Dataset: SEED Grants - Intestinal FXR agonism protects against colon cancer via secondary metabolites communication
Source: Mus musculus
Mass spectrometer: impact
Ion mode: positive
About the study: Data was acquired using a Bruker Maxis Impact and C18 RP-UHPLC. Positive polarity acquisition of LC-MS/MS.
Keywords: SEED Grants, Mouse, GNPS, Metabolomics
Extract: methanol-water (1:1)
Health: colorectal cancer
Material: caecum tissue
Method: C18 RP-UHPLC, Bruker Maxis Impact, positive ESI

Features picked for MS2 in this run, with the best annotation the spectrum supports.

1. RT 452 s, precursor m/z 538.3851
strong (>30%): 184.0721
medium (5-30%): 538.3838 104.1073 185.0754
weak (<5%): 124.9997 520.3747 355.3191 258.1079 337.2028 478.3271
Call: Fragments are those of a lysophosphatidylcholine. Mass fits LPC 19:0, C27H56NO7P, as [M+H]+.
Peaks:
104.1073 C5H14NO+
124.9997 C2H6O4P+
184.0721 C5H15NO4P+
520.3747 C27H55NO6P+ loss of H2O
538.3838 C27H57NO7P+ (precursor)

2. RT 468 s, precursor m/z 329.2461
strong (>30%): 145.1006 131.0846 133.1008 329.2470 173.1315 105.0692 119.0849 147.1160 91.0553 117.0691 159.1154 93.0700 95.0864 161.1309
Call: The ion is C22H33O2+.
Peaks:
93.0700 C7H9+
105.0692 C8H9+
117.0691 C9H9+
119.0849 C9H11+
131.0846 C10H11+
133.1008 C10H13+
145.1006 C11H13+
147.1160 C11H15+
159.1154 C12H15+
173.1315 C13H17+
329.2470 C22H33O2+ (precursor)

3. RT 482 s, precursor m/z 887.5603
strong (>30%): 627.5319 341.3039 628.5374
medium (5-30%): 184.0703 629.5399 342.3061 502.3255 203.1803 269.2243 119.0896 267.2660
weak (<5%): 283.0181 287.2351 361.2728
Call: Ion C47H84O13P+, likely [M+H]+ of C47H83O13P; structure open. Likely class: Glycerophospholipids.
Peaks:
267.2660 C18H35O+
269.2243 C20H29+
341.3039 C21H41O3+
627.5319 C41H71O4+

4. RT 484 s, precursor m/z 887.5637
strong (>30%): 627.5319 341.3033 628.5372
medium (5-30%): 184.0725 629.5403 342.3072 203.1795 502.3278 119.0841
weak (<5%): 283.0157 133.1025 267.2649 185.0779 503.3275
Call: Ion C47H84O13P+, likely [M+H]+ of C47H83O13P; structure open. Likely class: Glycerophospholipids.
Peaks:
184.0725 C9H12O4+•
203.1795 C15H23+
283.0157 C15H8O4P+
341.3033 C21H41O3+
627.5319 C41H71O4+

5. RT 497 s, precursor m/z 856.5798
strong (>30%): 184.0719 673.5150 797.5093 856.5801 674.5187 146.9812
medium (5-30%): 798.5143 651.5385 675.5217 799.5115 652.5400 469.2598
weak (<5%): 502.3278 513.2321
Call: The ion is C48H84NNaO8P+. Likely class: Glycerophospholipids.
Peaks:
146.9812 C2H5NaO4P+
797.5093 C45H75NaO8P+ loss of C3H9N
856.5801 C48H84NNaO8P+ (precursor)

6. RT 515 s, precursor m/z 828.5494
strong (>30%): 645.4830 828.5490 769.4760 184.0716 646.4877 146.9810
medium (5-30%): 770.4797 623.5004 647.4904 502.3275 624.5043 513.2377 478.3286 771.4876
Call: The ion is C46H80NNaO8P+.
Peaks:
146.9810 C2H5NaO4P+
184.0716 C9H12O4+•
513.2377 C27H39NaO6P+
769.4760 C43H71NaO8P+ loss of C3H9N
771.4876 C43H73NaO8P+ loss of C3H7N
828.5490 C46H80NNaO8P+ (precursor)

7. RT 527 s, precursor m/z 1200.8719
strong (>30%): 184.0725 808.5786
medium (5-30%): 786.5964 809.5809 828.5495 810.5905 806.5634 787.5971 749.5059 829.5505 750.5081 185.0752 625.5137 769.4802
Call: No annotation.

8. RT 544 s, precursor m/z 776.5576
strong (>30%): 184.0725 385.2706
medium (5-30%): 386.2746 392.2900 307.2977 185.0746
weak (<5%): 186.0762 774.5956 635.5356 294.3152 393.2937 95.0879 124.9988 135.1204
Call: The ion is C45H79NO7P+. Likely class: Glycerophospholipids.
Peaks:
184.0725 C5H15NO4P+
307.2977 C21H39O+
392.2900 C20H43NO4P+

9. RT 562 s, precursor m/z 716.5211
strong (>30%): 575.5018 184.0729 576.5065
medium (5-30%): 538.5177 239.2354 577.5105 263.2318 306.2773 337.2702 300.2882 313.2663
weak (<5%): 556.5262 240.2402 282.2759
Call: The ion is C39H75NO8P+. Likely class: Glycerophospholipids.
Peaks:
184.0729 C5H15NO4P+
239.2354 C16H31O+
300.2882 C18H38NO2+
306.2773 C20H36NO+
538.5177 C34H68NO3+
556.5262 C34H70NO4+
575.5018 C37H67O4+

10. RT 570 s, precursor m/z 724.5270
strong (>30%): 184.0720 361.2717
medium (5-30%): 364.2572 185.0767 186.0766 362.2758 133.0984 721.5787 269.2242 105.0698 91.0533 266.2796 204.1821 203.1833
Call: The ion is C41H75NO7P+. Likely class: Glycerophospholipids.
Peaks:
91.0533 C7H7+
105.0698 C8H9+
184.0720 C5H15NO4P+
269.2242 C20H29+
361.2717 C23H37O3+

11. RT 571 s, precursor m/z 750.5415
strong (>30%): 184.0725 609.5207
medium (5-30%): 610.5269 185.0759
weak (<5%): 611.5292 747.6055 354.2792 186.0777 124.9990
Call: The ion is C43H77NO7P+. Likely class: Glycerophospholipids.
Peaks:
184.0725 C5H15NO4P+

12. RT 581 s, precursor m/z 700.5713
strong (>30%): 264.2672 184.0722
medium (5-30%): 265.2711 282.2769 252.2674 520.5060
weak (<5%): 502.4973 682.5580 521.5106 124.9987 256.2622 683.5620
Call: Level 3: HexCer 18:1;O2/16:0 | C40H77NO8 | [M+H]+.
Peaks:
252.2674 C17H34N+
264.2672 C18H34N+
282.2769 C18H36NO+
520.5060 C34H66NO2+

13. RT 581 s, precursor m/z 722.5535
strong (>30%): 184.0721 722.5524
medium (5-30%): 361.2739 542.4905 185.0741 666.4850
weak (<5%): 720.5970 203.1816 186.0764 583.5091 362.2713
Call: No annotation.

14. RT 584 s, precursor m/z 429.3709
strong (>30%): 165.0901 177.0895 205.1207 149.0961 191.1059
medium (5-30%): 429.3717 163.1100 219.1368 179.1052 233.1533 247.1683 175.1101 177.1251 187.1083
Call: The ion is C29H49O2+.
Peaks:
149.0961 C10H13O+
165.0901 C10H13O2+
177.0895 C11H13O2+
179.1052 C11H15O2+
191.1059 C12H15O2+
205.1207 C13H17O2+
219.1368 C14H19O2+
233.1533 C15H21O2+
247.1683 C16H23O2+
429.3717 C29H49O2+ (precursor)
Candidates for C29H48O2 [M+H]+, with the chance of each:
Cc1c(C)c2c(c(C)c1O)CCC(C)(C=CCC(C)CCCC(C)CCCC(C)C)O2, p=26%
not listed, p=74%

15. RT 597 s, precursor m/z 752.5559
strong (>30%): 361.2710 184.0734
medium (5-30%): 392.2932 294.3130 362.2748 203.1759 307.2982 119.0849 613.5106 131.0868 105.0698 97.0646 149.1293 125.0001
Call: The ion is C43H79NO7P+.
Peaks:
97.0646 C6H9O+
105.0698 C8H9+
119.0849 C9H11+
125.0001 C2H6O4P+
184.0734 C5H15NO4P+
294.3130 C20H40N+
307.2982 C21H39O+
361.2710 C23H37O3+
392.2932 C27H38NO+

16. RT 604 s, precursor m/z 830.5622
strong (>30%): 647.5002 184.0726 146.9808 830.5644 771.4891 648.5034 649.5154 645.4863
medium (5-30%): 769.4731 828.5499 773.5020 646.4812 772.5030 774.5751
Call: The ion is C46H82NNaO8P+. Likely class: Glycerophospholipids.
Peaks:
146.9808 C2H5NaO4P+
771.4891 C43H73NaO8P+ loss of C3H9N
830.5644 C46H82NNaO8P+ (precursor)

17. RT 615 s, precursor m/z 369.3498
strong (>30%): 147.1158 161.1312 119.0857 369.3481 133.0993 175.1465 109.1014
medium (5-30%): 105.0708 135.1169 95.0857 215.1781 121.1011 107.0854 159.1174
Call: The ion is C27H45+.
Peaks:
95.0857 C7H11+
107.0854 C8H11+
109.1014 C8H13+
119.0857 C9H11+
121.1011 C9H13+
135.1169 C10H15+
147.1158 C11H15+
161.1312 C12H17+
175.1465 C13H19+
215.1781 C16H23+
369.3481 C27H45+ (precursor)

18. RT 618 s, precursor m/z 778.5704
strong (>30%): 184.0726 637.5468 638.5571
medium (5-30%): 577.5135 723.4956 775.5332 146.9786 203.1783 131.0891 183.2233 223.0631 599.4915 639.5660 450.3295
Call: The ion is C45H81NO7P+. Likely class: Glycerophospholipids.
Peaks:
184.0726 C5H15NO4P+
203.1783 C15H23+
639.5660 C43H75O3+

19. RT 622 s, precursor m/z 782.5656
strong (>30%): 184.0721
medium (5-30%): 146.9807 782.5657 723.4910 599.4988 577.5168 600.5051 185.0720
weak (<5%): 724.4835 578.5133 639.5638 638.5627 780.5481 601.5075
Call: The ion is C42H82NNaO8P+.
Peaks:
146.9807 C2H5NaO4P+
723.4910 C39H73NaO8P+ loss of C3H9N
724.4835 C38H72NNaO8P+ loss of C4H10
782.5657 C42H82NNaO8P+ (precursor)

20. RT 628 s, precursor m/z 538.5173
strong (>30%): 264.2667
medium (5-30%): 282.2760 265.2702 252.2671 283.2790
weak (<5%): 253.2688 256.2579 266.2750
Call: Level 3: Cer 18:1;O2/16:0 | C34H67NO3 | [M+H]+.
Peaks:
252.2671 C17H34N+
264.2667 C18H34N+

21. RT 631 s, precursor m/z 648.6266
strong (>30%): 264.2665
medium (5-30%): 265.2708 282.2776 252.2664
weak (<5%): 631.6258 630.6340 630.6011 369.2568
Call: [M+H]+ of Cer 18:1;O2/24:1, C42H81NO3 (rule-based lipid annotation).
Peaks:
252.2664 C17H34N+
264.2665 C18H34N+
282.2776 C18H36NO+

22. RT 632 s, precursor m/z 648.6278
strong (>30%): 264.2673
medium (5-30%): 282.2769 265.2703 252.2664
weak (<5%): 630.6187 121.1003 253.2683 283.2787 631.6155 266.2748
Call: Lipid: Cer 18:1;O2/24:1 (C42H81NO3, [M+H]+).
Peaks:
252.2664 C17H34N+
264.2673 C18H34N+
282.2769 C18H36NO+
630.6187 C42H80NO2+ loss of H2O

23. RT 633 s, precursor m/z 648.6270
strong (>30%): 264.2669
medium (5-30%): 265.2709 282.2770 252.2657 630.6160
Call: Level 3: Cer 18:1;O2/24:1 | C42H81NO3 | [M+H]+.
Peaks:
264.2669 C18H34N+
282.2770 C18H36NO+
630.6160 C42H80NO2+ loss of H2O

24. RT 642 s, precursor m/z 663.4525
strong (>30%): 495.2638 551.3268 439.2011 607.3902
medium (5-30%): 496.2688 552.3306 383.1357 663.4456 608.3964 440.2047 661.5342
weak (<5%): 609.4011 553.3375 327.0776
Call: Putatively Tris(2,4-di-tert-butylphenyl)phosphate (C42H63O4P, [M+H]+): CC(C)(C)c1cc(C(C)(C)C)ccc1OP(=O)(Oc1ccc(C(C)(C)C)cc1C(C)(C)C)Oc1ccc(C(C)(C)C)cc1C(C)(C)C. Compound class: Organic acids and derivatives > Organic phosphoric acids and derivatives.
Peaks:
439.2011 C26H32O4P+
495.2638 C30H40O4P+
551.3268 C34H48O4P+
607.3902 C38H56O4P+ loss of C4H8
663.4456 C42H64O4P+ (precursor)

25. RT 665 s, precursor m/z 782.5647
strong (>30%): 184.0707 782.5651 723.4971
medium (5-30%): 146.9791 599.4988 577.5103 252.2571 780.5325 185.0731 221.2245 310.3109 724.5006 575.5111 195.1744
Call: The ion is C42H82NNaO8P+. Likely class: Glycerophospholipids.
Peaks:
195.1744 C13H23O+
221.2245 C16H29+
310.3109 C20H40NO+
782.5651 C42H82NNaO8P+ (precursor)

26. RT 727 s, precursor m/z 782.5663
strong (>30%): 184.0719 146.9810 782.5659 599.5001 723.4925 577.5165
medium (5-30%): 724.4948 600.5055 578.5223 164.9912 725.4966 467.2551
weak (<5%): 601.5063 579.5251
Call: The ion is C42H82NNaO8P+. Likely class: Glycerophospholipids.
Peaks:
146.9810 C2H5NaO4P+
164.9912 C2H7NaO5P+
723.4925 C39H73NaO8P+ loss of C3H9N
782.5659 C42H82NNaO8P+ (precursor)

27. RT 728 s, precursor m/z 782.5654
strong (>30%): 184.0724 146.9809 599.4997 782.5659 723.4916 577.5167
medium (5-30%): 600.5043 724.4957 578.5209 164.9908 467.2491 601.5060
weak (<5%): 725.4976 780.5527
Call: The ion is C42H82NNaO8P+. Likely class: Glycerophospholipids.
Peaks:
146.9809 C2H5NaO4P+
164.9908 C2H7NaO5P+
723.4916 C39H73NaO8P+ loss of C3H9N
782.5659 C42H82NNaO8P+ (precursor)
